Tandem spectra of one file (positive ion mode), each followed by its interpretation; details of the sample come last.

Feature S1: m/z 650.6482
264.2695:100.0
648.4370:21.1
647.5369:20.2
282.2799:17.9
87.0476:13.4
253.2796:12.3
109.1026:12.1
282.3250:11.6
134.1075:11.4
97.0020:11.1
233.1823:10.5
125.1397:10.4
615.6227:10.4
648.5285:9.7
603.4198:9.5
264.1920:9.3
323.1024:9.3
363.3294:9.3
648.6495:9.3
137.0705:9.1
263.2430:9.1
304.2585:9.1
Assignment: Lipid: Cer 18:1;O2/24:0 (C42H83NO3, [M+H]+). RT 12.7 min.
Assigned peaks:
109.1026 = C8H13+
264.2695 = C18H34N+
282.2799 = C18H36NO+

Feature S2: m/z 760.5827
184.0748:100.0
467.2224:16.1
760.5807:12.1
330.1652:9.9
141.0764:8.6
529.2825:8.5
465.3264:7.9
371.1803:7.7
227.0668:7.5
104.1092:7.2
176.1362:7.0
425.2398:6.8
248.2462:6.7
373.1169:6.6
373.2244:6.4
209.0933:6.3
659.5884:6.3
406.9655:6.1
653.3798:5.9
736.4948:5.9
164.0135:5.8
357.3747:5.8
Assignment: phosphatidylcholine; PC 34:1; C42H82NO8P; [M+H]+. RT 7.0 min.
Assigned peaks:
209.0933 = C8H18O4P+
227.0668 = C7H16O6P+
330.1652 = C12H29NO7P+
357.3747 = C23H49O2+
760.5807 = precursor

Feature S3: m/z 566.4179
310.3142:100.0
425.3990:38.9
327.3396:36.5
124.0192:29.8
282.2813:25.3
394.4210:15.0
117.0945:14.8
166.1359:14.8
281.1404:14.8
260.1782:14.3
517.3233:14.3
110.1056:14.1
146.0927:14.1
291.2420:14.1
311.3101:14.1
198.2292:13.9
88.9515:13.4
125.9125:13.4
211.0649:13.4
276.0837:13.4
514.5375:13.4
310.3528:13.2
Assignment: Fragments are those of a lysophosphatidylethanolamine. Mass fits LPE 24:0, C29H60NO7P, as [M+H]+. RT 10.0 min.
Assigned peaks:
282.2813 = C18H36NO+
425.3990 = C27H53O3+ (C2H8NO4P lost)

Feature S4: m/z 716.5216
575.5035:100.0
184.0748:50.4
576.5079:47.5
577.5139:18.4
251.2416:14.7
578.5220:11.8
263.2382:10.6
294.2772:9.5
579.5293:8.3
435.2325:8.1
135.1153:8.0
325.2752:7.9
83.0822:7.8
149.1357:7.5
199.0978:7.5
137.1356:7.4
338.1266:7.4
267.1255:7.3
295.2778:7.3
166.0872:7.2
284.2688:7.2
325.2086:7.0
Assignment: Composition C39H75NO8P+; not identified further. Likely class: Glycerophospholipids. RT 8.5 min.
Assigned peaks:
166.0872 = C9H12NO2+
199.0978 = C10H15O4+
263.2382 = C18H31O+
294.2772 = C19H36NO+
325.2752 = C20H37O3+
575.5035 = C37H67O4+ (C2H8NO4P lost)

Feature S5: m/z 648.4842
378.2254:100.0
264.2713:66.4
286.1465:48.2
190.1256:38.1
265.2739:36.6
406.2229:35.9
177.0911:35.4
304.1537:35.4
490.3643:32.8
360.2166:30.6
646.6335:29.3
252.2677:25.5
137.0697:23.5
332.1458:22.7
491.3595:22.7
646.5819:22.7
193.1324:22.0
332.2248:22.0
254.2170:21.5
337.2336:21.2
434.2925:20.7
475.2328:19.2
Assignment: Unassigned. RT 10.8 min.

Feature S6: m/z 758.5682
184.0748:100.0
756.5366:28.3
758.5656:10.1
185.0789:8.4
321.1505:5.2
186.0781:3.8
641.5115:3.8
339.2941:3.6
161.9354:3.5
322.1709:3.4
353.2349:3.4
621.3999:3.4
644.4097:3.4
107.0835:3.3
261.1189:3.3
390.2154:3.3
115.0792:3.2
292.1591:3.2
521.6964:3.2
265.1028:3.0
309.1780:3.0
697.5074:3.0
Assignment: Level 3: PC 34:2 | C42H80NO8P | [M+H]+. RT 11.5 min.
Assigned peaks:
321.1505 = C21H21O3+
758.5656 = precursor

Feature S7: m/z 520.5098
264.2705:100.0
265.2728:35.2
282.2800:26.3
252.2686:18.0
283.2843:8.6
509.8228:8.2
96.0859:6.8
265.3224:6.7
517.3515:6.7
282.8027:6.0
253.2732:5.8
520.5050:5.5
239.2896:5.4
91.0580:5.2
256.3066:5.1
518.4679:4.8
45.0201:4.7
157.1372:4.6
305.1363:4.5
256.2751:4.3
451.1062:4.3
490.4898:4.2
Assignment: ceramide; Cer 18:1;O2/16:0; C34H67NO3; [M+H-H2O]+. RT 12.6 min.
Assigned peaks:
252.2686 = C17H34N+
264.2705 = C18H34N+
282.2800 = C18H36NO+
520.5050 = precursor

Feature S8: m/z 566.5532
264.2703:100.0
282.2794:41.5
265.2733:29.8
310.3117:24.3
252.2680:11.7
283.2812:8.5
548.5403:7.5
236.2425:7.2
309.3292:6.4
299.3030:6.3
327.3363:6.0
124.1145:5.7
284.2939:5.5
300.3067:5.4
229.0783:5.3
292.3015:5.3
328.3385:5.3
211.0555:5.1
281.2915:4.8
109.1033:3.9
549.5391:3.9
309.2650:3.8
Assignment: [M+H]+ of Cer 18:1;O2/18:0, C36H71NO3 (rule-based lipid annotation). RT 11.0 min.
Assigned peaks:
252.2680 = C17H34N+
264.2703 = C18H34N+
282.2794 = C18H36NO+
284.2939 = C18H38NO+
292.3015 = C20H38N+
310.3117 = C20H40NO+
548.5403 = C36H70NO2+ (H2O lost)

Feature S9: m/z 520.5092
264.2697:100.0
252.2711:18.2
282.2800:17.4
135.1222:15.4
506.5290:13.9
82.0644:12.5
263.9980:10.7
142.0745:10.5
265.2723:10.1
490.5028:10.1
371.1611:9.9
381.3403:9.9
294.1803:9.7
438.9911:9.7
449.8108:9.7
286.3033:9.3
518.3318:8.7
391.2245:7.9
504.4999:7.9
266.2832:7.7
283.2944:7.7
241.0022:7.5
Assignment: ceramide; Cer 18:1;O2/16:0; C34H67NO3; [M+H-H2O]+. RT 12.5 min.
Assigned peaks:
82.0644 = C5H8N+
264.2697 = C18H34N+
266.2832 = C18H36N+
282.2800 = C18H36NO+

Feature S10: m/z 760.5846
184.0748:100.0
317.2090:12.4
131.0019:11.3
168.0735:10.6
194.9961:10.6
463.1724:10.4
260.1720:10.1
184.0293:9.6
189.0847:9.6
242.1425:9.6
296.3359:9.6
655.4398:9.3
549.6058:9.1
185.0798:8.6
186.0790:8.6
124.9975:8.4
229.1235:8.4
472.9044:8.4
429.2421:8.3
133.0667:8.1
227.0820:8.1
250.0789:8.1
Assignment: Level 3: PC 34:1 | C42H82NO8P | [M+H]+. RT 6.9 min.
Assigned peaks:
227.0820 = C11H16O3P+
229.1235 = C15H17O2+
317.2090 = C20H29O3+

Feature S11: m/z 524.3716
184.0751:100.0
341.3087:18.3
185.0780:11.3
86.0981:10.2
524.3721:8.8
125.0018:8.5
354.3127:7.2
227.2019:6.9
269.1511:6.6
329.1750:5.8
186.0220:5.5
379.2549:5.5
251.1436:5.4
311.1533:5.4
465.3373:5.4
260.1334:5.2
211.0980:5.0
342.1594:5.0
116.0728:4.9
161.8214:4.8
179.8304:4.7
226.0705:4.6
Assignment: Composition C26H55NO7P+; not identified further. Likely class: Glycerophospholipids. RT 7.3 min.
Assigned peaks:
184.0751 = C12H10NO+
211.0980 = C11H15O4+
227.2019 = C14H27O2+
251.1436 = C18H19O+
269.1511 = C11H26O5P+
329.1750 = C13H30O7P+ (C13H25N lost)
465.3373 = C24H50O6P+ (C2H5NO lost)
524.3721 = precursor

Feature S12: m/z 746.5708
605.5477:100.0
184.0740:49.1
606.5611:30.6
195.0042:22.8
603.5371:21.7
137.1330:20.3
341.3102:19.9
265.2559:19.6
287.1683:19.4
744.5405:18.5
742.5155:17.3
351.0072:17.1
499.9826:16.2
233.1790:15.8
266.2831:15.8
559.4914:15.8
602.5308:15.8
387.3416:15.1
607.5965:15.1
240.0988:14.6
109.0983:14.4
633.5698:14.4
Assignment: Composition C41H81NO8P+; not identified further. Likely class: Glycerophospholipids. RT 10.8 min.
Assigned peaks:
137.1330 = C10H17+
184.0740 = C5H15NO4P+
195.0042 = C5H8O6P+
240.0988 = C8H19NO5P+
266.2831 = C18H36N+
603.5371 = C39H71O4+ (C2H10NO4P lost)
605.5477 = C39H73O4+ (C2H8NO4P lost)
606.5611 = C35H77NO4P+ (C6H4O4 lost)

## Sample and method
Organism listed for the study: Homo sapiens
MS platform: maXis
Preparation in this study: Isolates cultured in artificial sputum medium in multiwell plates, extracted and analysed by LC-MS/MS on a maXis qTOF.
Material: culture
Medium: artificial sputum medium
Title: CF Strains ASM Media
